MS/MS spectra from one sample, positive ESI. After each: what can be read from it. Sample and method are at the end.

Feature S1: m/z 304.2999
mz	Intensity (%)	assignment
58.0656	14	C3H8N+
60.0282	5
69.0699	7	C5H9+
91.0543	43	C7H7+
212.2380	31	C14H30N+ (loss of C7H8)
304.3003	100	precursor
-> Composition C21H38N+; not identified further. RT 10.6 min.

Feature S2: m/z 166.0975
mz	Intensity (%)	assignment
83.0606	8	C4H7N2+ (loss of C4H5NO)
124.0871	100	C6H10N3+ (loss of C2H2O)
125.0709	16	C6H9N2O+ (loss of C2H3N)
125.0809	5
148.0870	12	C8H10N3+ (loss of H2O)
149.0712	18	C8H9N2O+ (loss of NH3)
166.0979	42	precursor
-> Composition C8H12N3O+; not identified further. RT 13.7 min.

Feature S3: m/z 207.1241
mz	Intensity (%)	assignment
83.0607	17	C4H7N2+ (loss of C6H8N2O)
115.9642	15
124.0872	26	C6H10N3+ (loss of C4H5NO)
133.9741	4
148.0870	28	C8H10N3+ (loss of C2H5NO)
165.1138	100	C8H13N4+ (loss of C2H2O)
166.0976	26	C8H12N3O+ (loss of C2H3N)
190.0979	4	C10H12N3O+ (loss of NH3)
207.1243	25	precursor
-> Composition C10H15N4O+; not identified further. RT 13.8 min.

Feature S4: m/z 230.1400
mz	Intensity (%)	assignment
58.0656	3	C3H8N+ (loss of C9H8N4)
107.0604	4	C6H7N2+ (loss of C6H9N3)
124.0873	4	C6H10N3+ (loss of C6H6N2)
148.0871	51	C8H10N3+ (loss of C4H6N2)
149.0720	3
174.9745	3
189.1132	5	C10H13N4+ (loss of C2H3N)
190.0970	3
230.1405	100	precursor
-> Ion formula probably C12H16N5+. RT 13.8 min.

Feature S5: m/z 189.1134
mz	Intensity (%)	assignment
53.0092	2
66.0345	4	C4H4N+ (loss of C6H9N3)
90.8592	2
107.0605	45	C6H7N2+ (loss of C4H6N2)
148.0871	51	C8H10N3+ (loss of C2H3N)
149.0708	3
172.0871	38	C10H10N3+ (loss of NH3)
189.1138	100	precursor
-> Composition C10H13N4+; not identified further. RT 13.9 min.

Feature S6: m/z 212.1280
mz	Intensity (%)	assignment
91.0544	100	C7H7+ (loss of C4H11NO3)
97.1014	14	C7H13+ (loss of C4H5NO3)
111.0804	20	C7H11O+ (loss of C4H7NO2)
113.0596	16	C6H9O2+ (loss of C5H9NO)
119.0603	14
153.0907	16	C9H13O2+ (loss of C2H5NO)
167.1540	13
170.1910	14
195.1321	14
212.1259	36	precursor
-> Composition C11H18NO3+; not identified further. RT 13.9 min.

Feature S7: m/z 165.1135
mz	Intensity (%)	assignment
59.0609	9	C2H7N2+ (loss of C6H6N2)
66.0343	6	C4H4N+ (loss of C4H9N3)
83.0606	62	C4H7N2+ (loss of C4H6N2)
107.0605	69	C6H7N2+ (loss of C2H6N2)
123.0916	4	C7H11N2+ (loss of CH2N2)
124.0871	66	C6H10N3+ (loss of C2H3N)
125.0712	5
125.0823	11	C5H9N4+ (loss of C3H4)
148.0870	100	C8H10N3+ (loss of NH3)
165.1137	83	precursor
-> Composition C8H13N4+; not identified further. RT 13.9 min.

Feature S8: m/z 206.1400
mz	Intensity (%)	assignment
58.0656	6	C3H8N+ (loss of C7H8N4)
59.0609	56	C2H7N2+ (loss of C8H9N3)
80.9482	6
83.0606	18	C4H7N2+ (loss of C6H9N3)
107.0605	100	C6H7N2+ (loss of C4H9N3)
124.0871	42	C6H10N3+ (loss of C4H6N2)
148.0870	96	C8H10N3+ (loss of C2H6N2)
165.1137	63	C8H13N4+ (loss of C2H3N)
166.0975	7
206.1396	9	precursor
-> Composition C10H16N5+; not identified further. RT 13.9 min.

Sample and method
Mass spectrometer: Q Exactive
Sample: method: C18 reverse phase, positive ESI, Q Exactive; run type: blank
Dataset: SD Zoo - Rhino fecal samples 2019
